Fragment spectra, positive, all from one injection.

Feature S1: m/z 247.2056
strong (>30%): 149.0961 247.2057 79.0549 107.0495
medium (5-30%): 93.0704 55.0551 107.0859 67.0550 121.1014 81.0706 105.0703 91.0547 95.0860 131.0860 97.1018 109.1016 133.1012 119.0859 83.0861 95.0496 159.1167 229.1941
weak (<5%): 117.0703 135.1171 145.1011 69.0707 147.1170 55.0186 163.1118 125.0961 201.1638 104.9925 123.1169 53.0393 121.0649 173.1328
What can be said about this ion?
Ion formula C17H27O+; adduct and structure open. Confidence 1.00. Collision energy 27.5.
Assigned peaks: 55.0551 = C4H7+; 67.0550 = C5H7+; 69.0707 = C5H9+; 79.0549 = C6H7+; 81.0706 = C6H9+; 83.0861 = C6H11+; 91.0547 = C7H7+; 93.0704 = C7H9+; 95.0496 = C6H7O+; 95.0860 = C7H11+; 97.1018 = C7H13+; 105.0703 = C8H9+; 107.0495 = C7H7O+; 107.0859 = C8H11+; 109.1016 = C8H13+; 117.0703 = C9H9+; 119.0859 = C9H11+; 121.1014 = C9H13+; 131.0860 = C10H11+; 133.1012 = C10H13+; 135.1171 = C10H15+; 145.1011 = C11H13+; 147.1170 = C11H15+; 149.0961 = C10H13O+; 159.1167 = C12H15+; 247.2057 = C17H27O+ (precursor)

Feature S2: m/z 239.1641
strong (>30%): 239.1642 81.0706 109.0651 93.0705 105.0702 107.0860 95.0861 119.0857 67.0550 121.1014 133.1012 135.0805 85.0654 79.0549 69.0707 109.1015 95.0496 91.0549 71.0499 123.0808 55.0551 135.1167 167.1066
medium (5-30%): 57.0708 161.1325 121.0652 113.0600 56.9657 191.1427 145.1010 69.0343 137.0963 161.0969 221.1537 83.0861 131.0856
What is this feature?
Ion formula C14H23O3+; adduct and structure open. Confidence 0.99. Collision energy 27.5.
Assigned peaks: 55.0551 = C4H7+; 57.0708 = C4H9+; 67.0550 = C5H7+; 69.0343 = C4H5O+; 69.0707 = C5H9+; 71.0499 = C4H7O+; 79.0549 = C6H7+; 81.0706 = C6H9+; 83.0861 = C6H11+; 85.0654 = C5H9O+; 91.0549 = C7H7+; 93.0705 = C7H9+; 95.0496 = C6H7O+; 95.0861 = C7H11+; 105.0702 = C8H9+; 107.0860 = C8H11+; 109.0651 = C7H9O+; 109.1015 = C8H13+; 113.0600 = C6H9O2+; 119.0857 = C9H11+; 121.0652 = C8H9O+; 121.1014 = C9H13+; 123.0808 = C8H11O+; 131.0856 = C10H11+; 133.1012 = C10H13+; 135.0805 = C9H11O+; 135.1167 = C10H15+; 137.0963 = C9H13O+; 145.1010 = C11H13+; 161.0969 = C11H13O+; 161.1325 = C12H17+; 167.1066 = C10H15O2+; 191.1427 = C13H19O+; 221.1537 = C14H21O2+; 239.1642 = C14H23O3+ (precursor)

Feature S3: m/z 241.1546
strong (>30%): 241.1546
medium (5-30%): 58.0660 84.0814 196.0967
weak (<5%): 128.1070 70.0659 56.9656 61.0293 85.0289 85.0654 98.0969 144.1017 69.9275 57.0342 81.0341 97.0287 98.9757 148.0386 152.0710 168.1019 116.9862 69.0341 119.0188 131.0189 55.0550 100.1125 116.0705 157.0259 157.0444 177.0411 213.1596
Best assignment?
Ion formula C12H21N2O3+; adduct and structure open. Confidence 1.00. Collision energy 27.5.
Assigned peaks: 57.0342 = C3H5O+; 58.0660 = C3H8N+; 61.0293 = C2H5O2+; 69.0341 = C4H5O+; 70.0659 = C4H8N+; 81.0341 = C5H5O+; 84.0814 = C5H10N+; 85.0289 = C4H5O2+; 85.0654 = C5H9O+; 97.0287 = C5H5O2+; 98.0969 = C6H12N+; 128.1070 = C7H14NO+; 144.1017 = C7H14NO2+; 152.0710 = C8H10NO2+; 168.1019 = C9H14NO2+; 196.0967 = C10H14NO3+; 241.1546 = C12H21N2O3+ (precursor)
Chance of each structure: 0.30 N,N-dimethyl-prolyl-proline, C[N+]1(C)CCCC1C(=O)N1CCCC1C(=O)O as [M]+; 0.03 CN(C)CCC=CC(=O)N1CCCC1C(=O)O as [M+H]+ (in silico); 0.67 not listed

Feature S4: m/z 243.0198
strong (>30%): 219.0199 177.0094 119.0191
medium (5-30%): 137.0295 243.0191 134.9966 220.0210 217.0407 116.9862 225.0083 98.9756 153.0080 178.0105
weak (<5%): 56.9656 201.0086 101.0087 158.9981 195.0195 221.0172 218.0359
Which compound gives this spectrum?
Unknown. Collision energy 27.5.

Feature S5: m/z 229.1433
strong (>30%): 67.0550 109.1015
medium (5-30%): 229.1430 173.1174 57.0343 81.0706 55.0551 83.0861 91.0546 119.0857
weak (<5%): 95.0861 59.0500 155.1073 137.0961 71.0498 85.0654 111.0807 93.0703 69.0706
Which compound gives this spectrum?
C12H21O4+; most likely C12H20O4 as [M+H]+. No structure assigned. Confidence 0.96. Collision energy 27.5.
Assigned peaks: 55.0551 = C4H7+; 57.0343 = C3H5O+; 59.0500 = C3H7O+; 67.0550 = C5H7+; 81.0706 = C6H9+; 83.0861 = C6H11+; 91.0546 = C7H7+; 95.0861 = C7H11+; 109.1015 = C8H13+; 119.0857 = C9H11+; 137.0961 = C9H13O+; 155.1073 = C9H15O2+; 173.1174 = C9H17O3+; 229.1430 = C12H21O4+ (precursor)

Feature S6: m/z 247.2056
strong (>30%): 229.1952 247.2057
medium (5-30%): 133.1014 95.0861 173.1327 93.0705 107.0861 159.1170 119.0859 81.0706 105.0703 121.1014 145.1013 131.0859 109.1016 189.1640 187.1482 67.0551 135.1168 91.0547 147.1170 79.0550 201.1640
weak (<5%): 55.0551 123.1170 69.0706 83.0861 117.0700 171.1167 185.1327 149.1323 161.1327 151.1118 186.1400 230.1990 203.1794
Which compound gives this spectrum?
Ion formula C17H27O+; adduct and structure open. Confidence 1.00. Collision energy 27.5.
Assigned peaks: 55.0551 = C4H7+; 67.0551 = C5H7+; 79.0550 = C6H7+; 81.0706 = C6H9+; 91.0547 = C7H7+; 93.0705 = C7H9+; 95.0861 = C7H11+; 105.0703 = C8H9+; 107.0861 = C8H11+; 109.1016 = C8H13+; 119.0859 = C9H11+; 121.1014 = C9H13+; 123.1170 = C9H15+; 131.0859 = C10H11+; 133.1014 = C10H13+; 135.1168 = C10H15+; 145.1013 = C11H13+; 147.1170 = C11H15+; 159.1170 = C12H15+; 173.1327 = C13H17+; 187.1482 = C14H19+; 189.1640 = C14H21+; 201.1640 = C15H21+; 229.1952 = C17H25+; 247.2057 = C17H27O+ (precursor)
Chance of each structure for C17H26O [M+H]+: 0.13 CC(=O)CC1(C)C2CC3(CC=C2C)C(C)CCC13; 0.03 CCC=CCC=CCC=CCC=CCCC(C)=O (in silico); 0.84 not listed

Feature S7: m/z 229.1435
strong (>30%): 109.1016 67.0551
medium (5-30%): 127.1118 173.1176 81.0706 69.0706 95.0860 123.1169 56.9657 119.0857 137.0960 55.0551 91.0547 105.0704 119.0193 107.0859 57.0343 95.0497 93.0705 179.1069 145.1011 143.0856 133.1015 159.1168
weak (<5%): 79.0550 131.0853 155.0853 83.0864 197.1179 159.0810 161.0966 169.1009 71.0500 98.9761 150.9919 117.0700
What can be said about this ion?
C12H21O4+; most likely C12H20O4 as [M+H]+. No structure assigned. Class: Keto acids and derivatives. Confidence 0.94. Collision energy 27.5.
Assigned peaks: 55.0551 = C4H7+; 57.0343 = C3H5O+; 67.0551 = C5H7+; 69.0706 = C5H9+; 79.0550 = C6H7+; 81.0706 = C6H9+; 83.0864 = C6H11+; 91.0547 = C7H7+; 93.0705 = C7H9+; 95.0497 = C6H7O+; 95.0860 = C7H11+; 105.0704 = C8H9+; 107.0859 = C8H11+; 109.1016 = C8H13+; 119.0857 = C9H11+; 123.1169 = C9H15+; 127.1118 = C8H15O+; 131.0853 = C10H11+; 133.1015 = C10H13+; 137.0960 = C9H13O+; 143.0856 = C11H11+; 145.1011 = C11H13+; 159.0810 = C11H11O+; 173.1176 = C9H17O3+; 179.1069 = C11H15O2+; 197.1179 = C11H17O3+

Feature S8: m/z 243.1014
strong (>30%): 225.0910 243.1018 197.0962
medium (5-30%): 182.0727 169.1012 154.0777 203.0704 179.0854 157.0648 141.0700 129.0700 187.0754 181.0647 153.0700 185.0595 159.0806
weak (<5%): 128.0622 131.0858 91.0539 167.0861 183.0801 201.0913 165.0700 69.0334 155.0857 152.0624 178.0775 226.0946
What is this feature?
C15H15O3+; most likely C15H14O3 as [M+H]+. No structure assigned. Confidence 0.92. Collision energy 27.5.
Assigned peaks: 129.0700 = C10H9+; 131.0858 = C10H11+; 141.0700 = C11H9+; 153.0700 = C12H9+; 154.0777 = C12H10+•; 157.0648 = C11H9O+; 159.0806 = C11H11O+; 169.1012 = C13H13+; 179.0854 = C14H11+; 181.0647 = C13H9O+; 182.0727 = C13H10O+•; 185.0595 = C12H9O2+; 187.0754 = C12H11O2+; 197.0962 = C14H13O+; 203.0704 = C12H11O3+; 225.0910 = C15H13O2+; 243.1018 = C15H15O3+ (precursor)

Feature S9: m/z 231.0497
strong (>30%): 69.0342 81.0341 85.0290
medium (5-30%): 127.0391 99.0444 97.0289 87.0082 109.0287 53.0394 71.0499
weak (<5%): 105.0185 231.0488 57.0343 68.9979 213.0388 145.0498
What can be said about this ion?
Ion formula C9H11O7+; adduct and structure open. Confidence 0.99. Collision energy 27.5.
Assigned peaks: 53.0394 = C4H5+; 69.0342 = C4H5O+; 71.0499 = C4H7O+; 81.0341 = C5H5O+; 85.0290 = C4H5O2+; 87.0082 = C3H3O3+; 97.0289 = C5H5O2+; 99.0444 = C5H7O2+; 105.0185 = C3H5O4+; 109.0287 = C6H5O2+; 127.0391 = C6H7O3+; 231.0488 = C9H11O7+ (precursor)
Chance of each structure: 0.44 O=C(O)CC(=O)OCC1OC(O)C(O)C(O)C1O as [M+H-2H2O]+; 0.05 O=C1CC(=O)OC2C(O)C(O)OC(CO1)C2O as [M+H-H2O]+; 0.51 not listed

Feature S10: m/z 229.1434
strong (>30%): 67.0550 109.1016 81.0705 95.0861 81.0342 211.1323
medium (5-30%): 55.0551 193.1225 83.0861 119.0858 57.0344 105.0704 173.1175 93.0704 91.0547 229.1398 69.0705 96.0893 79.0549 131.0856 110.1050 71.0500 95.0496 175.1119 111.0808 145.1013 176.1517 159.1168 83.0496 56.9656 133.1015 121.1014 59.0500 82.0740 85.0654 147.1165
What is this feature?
C12H21O4+; most likely C12H20O4 as [M+H]+. No structure assigned. Confidence 0.92. Collision energy 27.5.
Assigned peaks: 55.0551 = C4H7+; 57.0344 = C3H5O+; 59.0500 = C3H7O+; 67.0550 = C5H7+; 69.0705 = C5H9+; 71.0500 = C4H7O+; 79.0549 = C6H7+; 81.0342 = C5H5O+; 81.0705 = C6H9+; 83.0496 = C5H7O+; 83.0861 = C6H11+; 85.0654 = C5H9O+; 91.0547 = C7H7+; 93.0704 = C7H9+; 95.0496 = C6H7O+; 95.0861 = C7H11+; 105.0704 = C8H9+; 109.1016 = C8H13+; 111.0808 = C7H11O+; 119.0858 = C9H11+; 121.1014 = C9H13+; 131.0856 = C10H11+; 133.1015 = C10H13+; 145.1013 = C11H13+; 147.1165 = C11H15+; 173.1175 = C9H17O3+; 175.1119 = C12H15O+; 193.1225 = C12H17O2+

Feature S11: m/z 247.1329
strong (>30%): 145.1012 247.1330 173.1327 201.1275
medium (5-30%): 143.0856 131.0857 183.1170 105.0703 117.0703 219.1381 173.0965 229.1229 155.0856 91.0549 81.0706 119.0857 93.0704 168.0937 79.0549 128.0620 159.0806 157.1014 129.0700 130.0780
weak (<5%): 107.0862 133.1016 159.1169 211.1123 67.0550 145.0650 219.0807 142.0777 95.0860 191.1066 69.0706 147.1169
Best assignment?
Ion formula C15H19O3+; adduct and structure open. Confidence 1.00. Collision energy 27.5.
Assigned peaks: 67.0550 = C5H7+; 79.0549 = C6H7+; 81.0706 = C6H9+; 91.0549 = C7H7+; 93.0704 = C7H9+; 105.0703 = C8H9+; 107.0862 = C8H11+; 117.0703 = C9H9+; 119.0857 = C9H11+; 129.0700 = C10H9+; 131.0857 = C10H11+; 133.1016 = C10H13+; 143.0856 = C11H11+; 145.0650 = C10H9O+; 145.1012 = C11H13+; 155.0856 = C12H11+; 157.1014 = C12H13+; 159.0806 = C11H11O+; 159.1169 = C12H15+; 173.0965 = C12H13O+; 173.1327 = C13H17+; 183.1170 = C14H15+; 201.1275 = C14H17O+; 211.1123 = C15H15O+; 219.1381 = C14H19O2+; 229.1229 = C15H17O2+; 247.1330 = C15H19O3+ (precursor)

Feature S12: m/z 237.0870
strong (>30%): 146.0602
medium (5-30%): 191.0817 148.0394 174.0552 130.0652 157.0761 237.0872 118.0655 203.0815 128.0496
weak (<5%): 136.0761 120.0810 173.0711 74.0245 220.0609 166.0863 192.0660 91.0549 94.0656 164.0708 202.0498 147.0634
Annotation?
C11H13N2O4+; most likely C11H12N2O4 as [M+H]+. No structure assigned. Confidence 0.95. Collision energy 27.5.
Assigned peaks: 74.0245 = C2H4NO2+; 118.0655 = C8H8N+; 120.0810 = C8H10N+; 128.0496 = C9H6N+; 130.0652 = C9H8N+; 136.0761 = C8H10NO+; 146.0602 = C9H8NO+; 148.0394 = C8H6NO2+; 157.0761 = C10H9N2+; 173.0711 = C10H9N2O+; 174.0552 = C10H8NO2+; 191.0817 = C10H11N2O2+; 220.0609 = C11H10NO4+; 237.0872 = C11H13N2O4+ (precursor)
Chance of each structure for C11H12N2O4 [M+H]+: 0.22 O=C(O)C1CC2(OO)c3ccccc3NC2N1; 0.11 NC(CC12OOC1Nc1ccccc12)C(=O)O; 0.08 Formylkynurenine, NC(CC(=O)c1ccccc1NC=O)C(=O)O; 0.07 O=C(O)C1CC2c3ccccc3N(O)C2(O)N1; 0.06 2-amino-3-[(3S)-3-hydroperoxyindol-3-yl]propanoic acid, NC(CC1(OO)C=Nc2ccccc21)C(=O)O; 0.46 not listed

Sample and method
Study organism: Taraxacum mongolicum
Mass spectrometer: Q Exactive
Data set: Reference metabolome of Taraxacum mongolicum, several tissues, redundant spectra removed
